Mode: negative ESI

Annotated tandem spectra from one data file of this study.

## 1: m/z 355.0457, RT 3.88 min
- strong, > 33 %: 311.0562 [C17H11O6-] / 355.0455 [precursor]
- medium, 8–33 %: 268.0376 [C15H8O5-•] / 269.0455 [C15H9O5-]
- weak, ≤ 8 %: 202.0788
ID: Likely formula C18H12O8 ([M-H]-, ion C18H11O8-). Confidence 0.99.

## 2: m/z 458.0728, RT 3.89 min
- strong, > 33 %: 61.9885 / 395.0773
- medium, 8–33 %: 323.0928 [C19H15O5-] / 351.0874 [C20H15O6-]
- weak, ≤ 8 %: 202.0788 / 257.0462 / 458.0739 [precursor]
ID: Level 4: C21H16NO11-.

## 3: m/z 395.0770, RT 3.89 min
- strong, > 33 %: 257.0451 [C14H9O5-] / 323.0919 [C19H15O5-] / 351.0865 [C20H15O6-] / 395.0763 [precursor]
- medium, 8–33 %: 157.0655 [C11H9O-] / 173.0604 [C11H9O2-] / 201.0553 [C12H9O3-] / 214.0267 / 229.0500 [C13H9O4-] / 271.0244
ID: Composition C21H15O8-; not identified further. Confidence 0.97. May be an in-source fragment of 2.

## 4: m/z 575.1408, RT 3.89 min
- strong, > 33 %: 229.0502 [C13H9O4-] / 257.0454 [C14H9O5-] / 395.0767 [C21H15O8-]
- medium, 8–33 %: 157.0655 [C11H9O-] / 159.0448 [C10H7O2-] / 173.0605 [C11H9O2-] / 201.0553 [C12H9O3-] / 202.0788 / 214.0268 / 271.0245
ID: Composition C27H27O14-; not identified further. Confidence 0.95.

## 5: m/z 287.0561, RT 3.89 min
- strong, > 33 %: 287.0563 [precursor]
- weak, ≤ 8 %: 202.0788 / 269.0455 [C15H9O5-]
ID: Composition C15H11O6-; not identified further. Possibly formed in the source. Confidence 0.93.

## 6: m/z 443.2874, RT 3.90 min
- strong, > 33 %: 399.2612 [C19H35N4O5-] / 443.2874 [precursor]
- medium, 8–33 %: 87.0564 [C3H7N2O-] / 158.1186 [C8H16NO2-]
- weak, ≤ 8 %: 202.0788 / 271.2027 [C14H27N2O3-]
ID: Likely formula C21H40N4O6 ([M-H]-, ion C21H39N4O6-). Likely class: Polypeptides. Confidence 0.96.

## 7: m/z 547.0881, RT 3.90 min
- strong, > 33 %: 273.0406 [C14H9O6-]
- medium, 8–33 %: 96.9601 / 202.0788 / 261.0408 [C13H9O6-] / 529.0757 / 547.0916 [precursor]
ID: Composition C28H19O12-; not identified further. Likely class: Naphthopyrans. Confidence 0.97.

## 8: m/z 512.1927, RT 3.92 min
- strong, > 33 %: 223.0614 [C11H11O5-] / 512.1926 [precursor]
- medium, 8–33 %: 153.0558 [C8H9O3-] / 443.1224 [C22H21NO9-•]
- weak, ≤ 8 %: 56.9112 / 179.0715 [C10H11O3-] / 202.0788
ID: Tentative composition C27H30NO9-. Confidence 0.83.

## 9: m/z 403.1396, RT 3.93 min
- strong, > 33 %: 304.0225 [C14H8O8-•] / 403.1398 [precursor]
- medium, 8–33 %: 204.0427 [C11H8O4-•] / 359.1496 [C20H23O6-]
- weak, ≤ 8 %: 202.0788 / 216.0428 / 232.0376 / 259.0246 [C13H7O6-] / 260.0330 / 313.1450
ID: Likely formula C21H24O8 ([M-H]-, ion C21H23O8-). Confidence 0.72.

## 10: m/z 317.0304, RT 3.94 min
- strong, > 33 %: 299.0199 / 317.0305 [precursor]
- medium, 8–33 %: 243.0301 [C13H7O5-] / 271.0250 / 287.0199
- weak, ≤ 8 %: 199.0400 [C12H7O3-] / 202.0788 / 227.0349 [C13H7O4-] / 288.0276 [C14H8O7-•] / 315.0145
ID: Composition C15H9O8-; not identified further. Likely class: Anthracenes. Confidence 1.00.

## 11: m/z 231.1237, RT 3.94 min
- strong, > 33 %: 157.1233 [C9H17O2-] / 201.1130 [C10H17O4-] / 231.1234 [precursor]
- medium, 8–33 %: 155.1076 [C9H15O2-] / 169.1232 [C10H17O2-] / 171.1025 [C9H15O3-] / 202.0788
ID: Composition C11H19O5-; not identified further. Confidence 0.98.

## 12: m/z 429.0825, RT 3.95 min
- strong, > 33 %: 429.0830 [precursor]
- medium, 8–33 %: 189.0558 [C11H9O3-] / 202.0788 / 205.0507 [C11H9O4-] / 260.0328 [C13H8O6-•]
- weak, ≤ 8 %: 95.0139 [C5H3O2-] / 123.0090 / 161.0609 [C10H9O2-] / 179.0350 [C9H7O4-]
ID: Tentative composition C21H17O10-. Confidence 0.77.
Structure candidates for C21H18O10 [M-H]-, most likely first: 23% Oc1cc(O)c2c(c1)OC(c1cc(O)c(O)c(O)c1)C(Oc1cc(O)c(O)c(O)c1)C2; 77% other

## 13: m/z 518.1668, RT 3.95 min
- strong, > 33 %: 102.0561 [C4H8NO2-] / 258.0984 [C11H16NO6-] / 518.1701 [precursor]
- medium, 8–33 %: 184.0978 [C9H14NO3-] / 202.0788 / 214.1084 [C10H16NO4-]
ID: C25H28NO11- fits the precursor and fragments; [M-H]- of C25H29NO11. Structure not assigned.

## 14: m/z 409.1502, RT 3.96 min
- strong, > 33 %: 409.1505 [precursor]
- medium, 8–33 %: 223.1340 [C13H19O3-] / 249.1134 [C14H17O4-] / 307.1556 [C17H23O5-] / 365.1609 [C19H25O7-] / 391.1398 [C20H23O8-]
- weak, ≤ 8 %: 202.0788 / 221.1183 [C13H17O3-] / 250.1207 [C14H18O4-•] / 335.1507 [C18H23O6-]
ID: Composition C20H25O9-; not identified further. Confidence 1.00.

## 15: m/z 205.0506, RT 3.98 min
- strong, > 33 %: 163.0400 [C9H7O3-] / 205.0507 [precursor]
- medium, 8–33 %: 135.0452 [C8H7O2-] / 151.0400 [C8H7O3-] / 159.0451 [C10H7O2-] / 187.0399 [C11H7O3-] / 190.0271 [C10H6O4-•]
- weak, ≤ 8 %: 107.0139 / 107.0502 [C7H7O-] / 111.0088 [C5H3O3-]
ID: Composition C11H9O4-; not identified further. Confidence 1.00.

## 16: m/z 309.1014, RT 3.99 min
- strong, > 33 %: 90.9859 [C2H3O2S-] / 178.9655 [C4H3O6S-] / 309.1008 [precursor]
- medium, 8–33 %: 80.9652 [HO3S-] / 265.1085
- weak, ≤ 8 %: 81.0346 [C5H5O-] / 125.0244 [C6H5O3-] / 183.1026 [C10H15O3-] / 202.0788
ID: Likely formula C12H22O7S ([M-H]-, ion C12H21O7S-). Likely class: Fatty Acyls. Confidence 0.97.
Structure candidates for C12H22O7S [M-H]-, most likely first: 16% 4-(2-ethylhexoxy)-4-oxo-2-sulfobutanoic acid, CCCCC(CC)COC(=O)CC(C(=O)O)S(=O)(=O)O; 12% 4-(2-ethylhexoxy)-4-oxo-3-sulfobutanoic acid, CCCCC(CC)COC(=O)C(CC(=O)O)S(=O)(=O)O; 8% 4-octoxy-4-oxo-3-sulfobutanoic acid, CCCCCCCCOC(=O)C(CC(=O)O)S(=O)(=O)O; 5% 4-octan-2-yloxy-4-oxo-3-sulfobutanoic acid, CCCCCCC(C)OC(=O)C(CC(=O)O)S(=O)(=O)O; 59% other

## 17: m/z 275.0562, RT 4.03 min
- strong, > 33 %: 123.0452 [C7H7O2-] / 137.0245 [C7H5O3-] / 152.0115 [C7H4O4-•] / 275.0562 [precursor]
- medium, 8–33 %: 109.0296 [C6H5O2-] / 123.0088 / 124.0167 [C6H4O3-•] / 151.0037 / 202.0788
ID: Composition C14H11O6-; not identified further. Likely class: Benzene and substituted derivatives. Confidence 1.00.

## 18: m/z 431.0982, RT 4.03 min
- strong, > 33 %: 431.0982 [precursor]
- medium, 8–33 %: 139.0400 [C7H7O3-] / 202.0788
- weak, ≤ 8 %: 123.0087 / 123.0451 [C7H7O2-] / 137.0243 [C7H5O3-] / 153.0196 [C7H5O4-] / 201.0551 [C12H9O3-] / 207.0663 [C11H11O4-] / 235.0612 [C12H11O5-]
ID: Likely formula C21H20O10 ([M-H]-, ion C21H19O10-). Confidence 0.81.

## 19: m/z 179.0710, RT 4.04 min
- strong, > 33 %: 59.0139 [C2H3O2-] / 71.0139 [C3H3O2-] / 89.0244 [C3H5O3-] / 179.0715 [precursor]
- medium, 8–33 %: 101.0245 [C4H5O3-] / 113.0245 [C5H5O3-] / 119.0351 / 164.0483
- weak, ≤ 8 %: 44.9981 [CHO2-] / 72.9932
ID: Tentative composition C10H11O3-. Confidence 0.84.

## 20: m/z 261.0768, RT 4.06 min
- strong, > 33 %: 130.0424 [C9H6O-•] / 158.0373 [C10H6O2-•] / 173.0608 [C11H9O2-] / 174.0321 [C10H6O3-•] / 217.0506 [C12H9O4-]
- medium, 8–33 %: 139.0400 [C7H7O3-] / 160.0167 / 175.0397 [C10H7O3-] / 201.0193 / 202.0788
ID: Composition C14H13O5-; not identified further. Confidence 0.98.

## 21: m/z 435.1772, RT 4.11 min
- strong, > 33 %: 176.0356 [C9H6NO3-] / 435.1778 [precursor]
- medium, 8–33 %: 102.0563 [C4H8NO2-] / 128.0356 [C5H6NO3-] / 190.0511 [C10H8NO3-] / 192.0670 [C10H10NO3-] / 202.0788 / 246.1139 [C14H16NO3-] / 303.0990 [C15H15N2O5-] / 417.1673 [C21H25N2O7-]
ID: Likely formula C21H28N2O8 ([M-H]-, ion C21H27N2O8-). Likely class: Carboxylic acids and derivatives. Confidence 0.96.

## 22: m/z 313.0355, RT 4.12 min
- strong, > 33 %: 225.0558 [C14H9O3-] / 269.0458 [C15H9O5-] / 313.0355 [precursor]
- medium, 8–33 %: 202.0788 / 241.0507 [C14H9O4-]
- weak, ≤ 8 %: 181.0660 [C13H9O-] / 197.0608 [C13H9O2-]
ID: Composition C16H9O7-; not identified further. Confidence 0.98.

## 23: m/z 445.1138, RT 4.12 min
- strong, > 33 %: 445.1141 [precursor]
- medium, 8–33 %: 123.0452 [C7H7O2-] / 127.0037 [C5H3O4-] / 154.0273 [C7H6O4-•] / 181.0143 [C8H5O5-] / 202.0788
ID: Tentative composition C22H21O10-. Confidence 0.57.

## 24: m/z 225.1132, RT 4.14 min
- strong, > 33 %: 59.0139 [C2H3O2-] / 89.0244 [C3H5O3-] / 181.1235 [C11H17O2-] / 202.0788 / 225.1131 [precursor]
- medium, 8–33 %: 71.0139 [C3H3O2-] / 101.0246 [C4H5O3-] / 119.0356 [C4H7O4-] / 163.1129 [C11H15O-] / 203.0823
ID: Likely formula C12H18O4 ([M-H]-, ion C12H17O4-). Confidence 0.99.

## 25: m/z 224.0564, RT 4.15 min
- strong, > 33 %: 149.0607 [C9H9O2-] / 177.0556 / 224.0563 [precursor]
- medium, 8–33 %: 59.0139 [C2H3O2-] / 107.0502 [C7H7O-] / 136.0403 [C7H6NO2-] / 151.0400 [C8H7O3-] / 178.0634 / 181.1232 / 202.0788
ID: Composition C10H10NO5-; not identified further. Confidence 0.96.

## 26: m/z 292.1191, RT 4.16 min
- strong, > 33 %: 190.0508 [C10H8NO3-] / 218.0821 [C12H12NO3-] / 248.1291 [C14H18NO3-] / 292.1189 [precursor]
- medium, 8–33 %: 202.0788
ID: Composition C15H18NO5-; not identified further. Confidence 0.99.

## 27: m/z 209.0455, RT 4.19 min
- strong, > 33 %: 165.0558 [C9H9O3-] / 209.0458 [precursor]
- medium, 8–33 %: 137.0610 [C8H9O2-] / 163.0398 [C9H7O3-] / 202.0788
- weak, ≤ 8 %: 85.0295 [C4H5O2-] / 164.9865
ID: Composition C10H9O5-; not identified further. Confidence 1.00.

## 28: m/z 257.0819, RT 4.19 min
- strong, > 33 %: 109.0296 [C6H5O2-] / 147.0453 [C9H7O2-] / 257.0819 [precursor]
- medium, 8–33 %: 202.0788
ID: Composition C15H13O4-; not identified further. Confidence 1.00.

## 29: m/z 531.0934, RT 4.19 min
- strong, > 33 %: 123.0087 / 245.0453 [C13H9O5-] / 487.1032 [C27H19O9-] / 531.0928 [precursor]
- medium, 8–33 %: 139.0400 [C7H7O3-] / 173.0607 [C11H9O2-] / 202.0788 / 285.0399 [C15H9O6-] / 393.0618 [C21H13O8-] / 503.0978 [C27H19O10-]
ID: Likely formula C28H20O11 ([M-H]-, ion C28H19O11-). Confidence 0.75.

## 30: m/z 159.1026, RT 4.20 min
- strong, > 33 %: 113.0973 [C7H13O-] / 159.1028 [precursor]
- weak, ≤ 8 %: 141.0921
ID: Composition C8H15O3-; not identified further. Confidence 1.00.

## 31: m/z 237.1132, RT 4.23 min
- strong, > 33 %: 207.0661 [C11H11O4-] / 222.0895 [C12H14O4-•] / 237.1127 [precursor]
- medium, 8–33 %: 202.0788 / 205.0867 [C12H13O3-]
- weak, ≤ 8 %: 80.9168 / 189.0554 [C11H9O3-] / 190.0632
ID: Composition C13H17O4-; not identified further. Confidence 1.00.

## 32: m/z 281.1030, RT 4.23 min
- strong, > 33 %: 96.9602 / 207.0665 [C11H11O4-] / 222.0899 [C12H14O4-•] / 237.1134 [C13H17O4-]
- medium, 8–33 %: 189.0558 [C11H9O3-] / 192.0429 [C10H8O4-•] / 202.0788
ID: Composition C14H17O6-; not identified further. Confidence 1.00.

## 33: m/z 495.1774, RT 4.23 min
- strong, > 33 %: 175.0768 [C11H11O2-] / 376.1560 [C23H22NO4-] / 419.1620 [C24H23N2O5-] / 436.1646 [C24H24N2O6-•] / 451.1881 [C25H27N2O6-]
- medium, 8–33 %: 175.0279 [C9H5NO3-•] / 202.0788 / 351.1110 [C20H17NO5-•] / 366.1355 [C21H20NO5-] / 495.1785 [precursor]
ID: Likely formula C26H28N2O8 ([M-H]-, ion C26H27N2O8-). Confidence 0.97.

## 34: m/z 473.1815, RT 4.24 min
- strong, > 33 %: 117.0195 [C4H5O4-] / 329.1762 [C20H25O4-] / 473.1821 [precursor]
- medium, 8–33 %: 73.0295 [C3H5O2-] / 373.1655 [C21H25O6-]
- weak, ≤ 8 %: 87.0088 [C3H3O3-] / 285.1858 [C19H25O2-] / 383.1497 [C22H23O6-] / 385.2038 / 429.1934
ID: Composition C25H29O9-; not identified further. Confidence 0.91.

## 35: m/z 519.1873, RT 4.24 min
- strong, > 33 %: 73.0296 [C3H5O2-] / 117.0195 [C4H5O4-] / 329.1762 [C20H25O4-] / 473.1822 [C25H29O9-]
- medium, 8–33 %: 202.0788 / 373.1665 [C21H25O6-]
ID: Composition C26H31O11-; not identified further. Confidence 0.99.

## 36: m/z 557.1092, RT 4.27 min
- strong, > 33 %: 257.0455 [C14H9O5-]
- medium, 8–33 %: 157.0659 [C11H9O-] / 159.0451 [C10H7O2-] / 173.0607 [C11H9O2-] / 201.0555 [C12H9O3-] / 214.0269 / 229.0505 [C13H9O4-] / 271.0245
- weak, ≤ 8 %: 202.0788
ID: Tentative composition C30H21O11-. Confidence 0.84.

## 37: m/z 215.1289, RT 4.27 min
- strong, > 33 %: 153.1286 [C10H17O-] / 197.1183 [C11H17O3-] / 215.1289 [precursor]
- medium, 8–33 %: 202.0788
ID: Likely formula C11H20O4 ([M-H]-, ion C11H19O4-). Confidence 0.97.
Structure candidates for C11H20O4 [M-H]-, most likely first: 16% Undecanedioic acid, O=C(O)CCCCCCCCCC(=O)O; 84% other

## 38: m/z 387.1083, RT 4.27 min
- strong, > 33 %: 387.1083 [precursor]
- medium, 8–33 %: 123.0452 [C7H7O2-] / 139.0402 [C7H7O3-] / 147.0815 [C10H11O-] / 165.0556 [C9H9O3-] / 191.0709 [C11H11O3-] / 202.0788 / 221.0455 [C11H9O5-] / 263.0560 [C13H11O6-]
ID: Likely formula C20H20O8 ([M-H]-, ion C20H19O8-). Confidence 0.94.
